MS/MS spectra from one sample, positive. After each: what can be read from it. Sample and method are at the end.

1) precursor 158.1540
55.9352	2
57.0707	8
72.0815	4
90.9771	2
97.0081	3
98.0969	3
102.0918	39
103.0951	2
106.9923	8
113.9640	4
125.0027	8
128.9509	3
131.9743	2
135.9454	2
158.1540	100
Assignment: Composition C9H20NO+; not identified further. (p = 1.00). Elutes at 4.1 min.

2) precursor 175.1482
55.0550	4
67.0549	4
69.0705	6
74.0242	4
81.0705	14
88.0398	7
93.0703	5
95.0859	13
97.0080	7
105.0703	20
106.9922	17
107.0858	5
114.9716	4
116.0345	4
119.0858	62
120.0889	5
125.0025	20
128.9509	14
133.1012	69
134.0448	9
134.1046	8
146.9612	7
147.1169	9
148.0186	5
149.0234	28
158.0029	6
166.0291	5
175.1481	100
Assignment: Fragment formulas: 133.1012 C10H13+, 119.0858 C9H11+. Composition C13H19+; not identified further. (p = 1.00). Elutes at 3.7 min.

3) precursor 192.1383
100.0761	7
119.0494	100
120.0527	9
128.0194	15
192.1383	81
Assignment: Composition C12H18NO+; not identified further. Class: Benzene and substituted derivatives. (p = 1.00). Elutes at 4.0 min.

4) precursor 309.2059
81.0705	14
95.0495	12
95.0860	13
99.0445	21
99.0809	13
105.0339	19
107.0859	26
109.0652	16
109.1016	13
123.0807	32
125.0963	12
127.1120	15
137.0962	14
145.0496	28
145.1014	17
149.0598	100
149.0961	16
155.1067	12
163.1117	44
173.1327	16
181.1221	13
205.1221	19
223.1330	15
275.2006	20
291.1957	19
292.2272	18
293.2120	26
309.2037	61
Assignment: Not annotated. Elutes at 3.7 min.

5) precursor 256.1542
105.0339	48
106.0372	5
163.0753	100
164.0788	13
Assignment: Assigned ions: 163.0753 C10H11O2+, 105.0339 C7H5O+. C13H22NO4+; most likely C13H18O4 as [M+NH4]+. No structure assigned. Class: Benzene and substituted derivatives. (p = 0.97). Elutes at 3.8 min.
Chance of each structure for C13H18O4 [M+NH4]+: 1-(2-hydroxypropoxy)propan-2-yl benzoate, CC(O)COCC(C)OC(=O)c1ccccc1: 28%; 1-(1-hydroxypropan-2-yloxy)propan-2-yl benzoate, CC(CO)OCC(C)OC(=O)c1ccccc1: 9%; 2-(2-hydroxypropoxy)propyl benzoate, CC(O)COC(C)COC(=O)c1ccccc1: 7%; 2-(1-hydroxypropan-2-yloxy)propyl benzoate, CC(CO)OC(C)COC(=O)c1ccccc1: 3%; other: 53%

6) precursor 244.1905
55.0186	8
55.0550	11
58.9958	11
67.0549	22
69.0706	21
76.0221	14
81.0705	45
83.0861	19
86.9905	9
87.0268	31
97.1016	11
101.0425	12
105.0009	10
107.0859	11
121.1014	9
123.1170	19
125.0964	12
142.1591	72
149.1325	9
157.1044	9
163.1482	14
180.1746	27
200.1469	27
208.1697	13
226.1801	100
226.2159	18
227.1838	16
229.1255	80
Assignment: Assigned ions: 226.1801 C13H24NO2+, 142.1591 C9H20N+. C13H26NO3+; most likely C13H25NO3 as [M+H]+. No structure assigned. (p = 0.96). Elutes at 3.8 min.

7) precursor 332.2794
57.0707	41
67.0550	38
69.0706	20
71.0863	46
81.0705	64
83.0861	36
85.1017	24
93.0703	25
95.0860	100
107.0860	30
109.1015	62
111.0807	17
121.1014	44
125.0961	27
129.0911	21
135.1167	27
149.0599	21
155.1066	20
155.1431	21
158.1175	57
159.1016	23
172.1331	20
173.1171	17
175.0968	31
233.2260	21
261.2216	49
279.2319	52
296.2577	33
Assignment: Fragments: 95.0860 C7H11+, 81.0705 C6H9+. Composition C18H38NO4+; not identified further. (p = 0.96). Elutes at 4.2 min.

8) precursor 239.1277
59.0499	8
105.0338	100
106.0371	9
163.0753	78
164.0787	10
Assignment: Fragments: 163.0753 C10H11O2+, 105.0338 C7H5O+, 59.0499 C3H7O+. C13H19O4+; most likely C13H18O4 as [M+H]+. No structure assigned. Class: Benzene and substituted derivatives. (p = 0.96). Elutes at 3.8 min.

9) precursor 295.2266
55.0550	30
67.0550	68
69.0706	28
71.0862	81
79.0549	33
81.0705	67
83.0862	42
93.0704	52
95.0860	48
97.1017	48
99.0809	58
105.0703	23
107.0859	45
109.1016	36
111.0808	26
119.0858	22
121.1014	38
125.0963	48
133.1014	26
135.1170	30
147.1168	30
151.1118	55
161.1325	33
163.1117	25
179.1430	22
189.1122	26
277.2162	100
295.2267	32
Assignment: Main product ions: 277.2162 C18H29O2+, 71.0862 C5H11+, 67.0550 C5H7+. Composition C18H31O3+; not identified further. (p = 1.00). Elutes at 3.9 min.

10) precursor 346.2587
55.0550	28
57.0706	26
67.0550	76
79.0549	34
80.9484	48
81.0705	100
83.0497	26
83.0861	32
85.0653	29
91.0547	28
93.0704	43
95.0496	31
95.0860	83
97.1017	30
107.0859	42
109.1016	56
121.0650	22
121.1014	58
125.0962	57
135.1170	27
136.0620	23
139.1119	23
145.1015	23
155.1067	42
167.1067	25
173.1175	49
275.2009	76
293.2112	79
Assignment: Peaks explained: 95.0860 C7H11+, 81.0705 C6H9+. C18H36NO5+; most likely C18H32O5 as [M+NH4]+. No structure assigned. (p = 0.94). Elutes at 3.9 min.

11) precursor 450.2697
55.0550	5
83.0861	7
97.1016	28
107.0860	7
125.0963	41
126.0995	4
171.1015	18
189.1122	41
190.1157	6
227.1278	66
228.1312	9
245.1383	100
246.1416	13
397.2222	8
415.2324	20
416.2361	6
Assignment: Main product ions: 245.1383 C12H21O5+, 227.1278 C12H19O4+. Ion formula probably C21H40NO9+. Elutes at 4.0 min.

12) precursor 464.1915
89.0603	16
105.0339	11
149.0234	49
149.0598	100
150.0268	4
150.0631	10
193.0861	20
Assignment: C23H30NO9+; most likely C23H26O9 as [M+NH4]+. No structure assigned. Class: Benzene and substituted derivatives. (p = 0.99). Elutes at 4.3 min.
Chance of each structure for C23H26O9 [M+NH4]+: O=C(OCCOCCOC(=O)c1ccccc1C(=O)OCCOCCO)c1ccccc1 (in silico): 23%; other: 77%

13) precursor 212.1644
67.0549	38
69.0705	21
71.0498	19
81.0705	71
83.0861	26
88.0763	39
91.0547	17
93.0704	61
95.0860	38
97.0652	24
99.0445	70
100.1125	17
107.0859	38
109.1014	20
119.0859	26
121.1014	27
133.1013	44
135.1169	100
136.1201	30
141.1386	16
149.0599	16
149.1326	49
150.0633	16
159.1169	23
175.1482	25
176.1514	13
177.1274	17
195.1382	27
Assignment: Fragments: 135.1169 C10H15+, 99.0445 C5H7O2+, 93.0704 C7H9+, 81.0705 C6H9+. Composition C12H22NO2+; not identified further. (p = 0.99). Elutes at 3.7 min.

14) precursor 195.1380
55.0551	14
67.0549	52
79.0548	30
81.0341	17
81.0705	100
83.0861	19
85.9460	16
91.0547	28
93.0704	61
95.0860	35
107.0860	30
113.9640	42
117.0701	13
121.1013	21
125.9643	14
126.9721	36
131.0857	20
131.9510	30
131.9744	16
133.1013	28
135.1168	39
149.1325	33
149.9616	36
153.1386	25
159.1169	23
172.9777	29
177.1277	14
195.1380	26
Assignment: Peaks explained: 149.1325 C11H17+, 135.1168 C10H15+, 95.0860 C7H11+, 93.0704 C7H9+, 81.0705 C6H9+, 67.0549 C5H7+. Composition C12H19O2+; not identified further. (p = 1.00). Elutes at 4.1 min.

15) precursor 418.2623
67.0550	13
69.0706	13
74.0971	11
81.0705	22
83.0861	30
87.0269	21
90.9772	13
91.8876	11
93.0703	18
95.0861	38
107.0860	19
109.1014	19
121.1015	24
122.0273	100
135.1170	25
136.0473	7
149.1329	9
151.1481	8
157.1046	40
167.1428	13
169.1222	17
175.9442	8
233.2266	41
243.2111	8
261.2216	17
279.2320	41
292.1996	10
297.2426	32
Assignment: C21H40NO5S+; most likely C21H39NO5S as [M+H]+. No structure assigned. (p = 0.93). Elutes at 4.2 min.

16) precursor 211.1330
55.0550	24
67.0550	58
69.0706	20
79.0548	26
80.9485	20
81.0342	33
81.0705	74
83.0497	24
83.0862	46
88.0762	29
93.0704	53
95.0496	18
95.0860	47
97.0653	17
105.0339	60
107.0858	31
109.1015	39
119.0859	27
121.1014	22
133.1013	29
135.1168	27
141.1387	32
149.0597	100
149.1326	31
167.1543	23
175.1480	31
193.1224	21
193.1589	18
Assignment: Level 4: C12H19O3+. Elutes at 4.1 min.

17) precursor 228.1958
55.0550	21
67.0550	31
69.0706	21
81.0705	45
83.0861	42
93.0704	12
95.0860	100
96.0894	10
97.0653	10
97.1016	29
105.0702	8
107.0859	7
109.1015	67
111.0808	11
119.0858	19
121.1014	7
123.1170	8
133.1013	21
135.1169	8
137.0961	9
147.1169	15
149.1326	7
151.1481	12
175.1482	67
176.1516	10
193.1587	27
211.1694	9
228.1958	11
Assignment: Main product ions: 175.1482 C13H19+, 109.1015 C8H13+, 95.0860 C7H11+. Composition C13H26NO2+; not identified further. Class: Fatty Acyls. (p = 1.00). Elutes at 4.1 min.

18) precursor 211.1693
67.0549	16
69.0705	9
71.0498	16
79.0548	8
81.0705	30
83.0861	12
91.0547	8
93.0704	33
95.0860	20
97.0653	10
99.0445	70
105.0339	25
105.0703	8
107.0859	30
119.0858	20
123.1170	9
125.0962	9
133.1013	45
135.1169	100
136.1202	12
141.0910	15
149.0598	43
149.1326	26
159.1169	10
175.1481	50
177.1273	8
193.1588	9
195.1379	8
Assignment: C13H23O2+; most likely C13H22O2 as [M+H]+. No structure assigned. (p = 0.95). Elutes at 3.7 min.

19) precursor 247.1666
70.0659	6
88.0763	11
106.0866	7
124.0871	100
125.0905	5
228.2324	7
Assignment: Fragment formulas: 124.0871 C6H10N3+, 70.0659 C4H8N+. Composition C12H19N6+; not identified further. (p = 0.97). Elutes at 3.7 min.

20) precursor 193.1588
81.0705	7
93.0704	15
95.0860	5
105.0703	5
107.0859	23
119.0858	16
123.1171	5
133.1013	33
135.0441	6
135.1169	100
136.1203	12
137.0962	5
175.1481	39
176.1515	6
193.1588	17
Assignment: Main product ions: 175.1481 C13H19+, 135.1169 C10H15+, 133.1013 C10H13+, 107.0859 C8H11+. C13H21O+; most likely C13H20O as [M+H]+. No structure assigned. (p = 0.79). Elutes at 3.7 min.
Chance of each structure for C13H20O [M+H]+: Ionone, CC(=O)C=CC1C(C)=CCCC1(C)C: 10%; 1-(3-methyl-6-prop-1-en-2-ylcyclohex-2-en-1-yl)propan-2-one, C=C(C)C1CCC(C)=CC1CC(C)=O: 5%; pseudoionone, CC(=O)C=CC=C(C)CCC=C(C)C: 4%; other: 81%

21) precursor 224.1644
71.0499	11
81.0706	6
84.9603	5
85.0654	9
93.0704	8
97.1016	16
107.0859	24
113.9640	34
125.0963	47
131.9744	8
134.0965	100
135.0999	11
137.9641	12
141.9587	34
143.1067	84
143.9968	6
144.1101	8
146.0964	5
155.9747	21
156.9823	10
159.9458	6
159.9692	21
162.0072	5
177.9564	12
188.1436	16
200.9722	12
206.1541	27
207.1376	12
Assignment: Fragments: 143.1067 C8H15O2+, 134.0965 C9H12N+. C13H22NO2+; most likely C13H21NO2 as [M+H]+. No structure assigned. (p = 0.95). Elutes at 3.9 min.

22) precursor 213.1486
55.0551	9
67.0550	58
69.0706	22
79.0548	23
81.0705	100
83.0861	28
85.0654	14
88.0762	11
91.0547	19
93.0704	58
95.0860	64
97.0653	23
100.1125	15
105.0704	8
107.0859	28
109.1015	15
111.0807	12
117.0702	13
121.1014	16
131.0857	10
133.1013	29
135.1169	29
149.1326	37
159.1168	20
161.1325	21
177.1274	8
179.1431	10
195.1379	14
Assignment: Composition C12H21O3+; not identified further. (p = 1.00). Elutes at 3.9 min.
Chance of each structure for C12H22O4 [M+H-H2O]+: Dodecanedioic acid, O=C(O)CCCCCCCCCCC(=O)O: 13%; other: 87%

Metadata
Organism or sample type: Homo sapiens
Mass spectrometer: Q Exactive
Study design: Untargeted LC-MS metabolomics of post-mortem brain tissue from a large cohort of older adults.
Material: brain tissue
Title: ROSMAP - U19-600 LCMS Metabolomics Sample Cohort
Keywords: brain
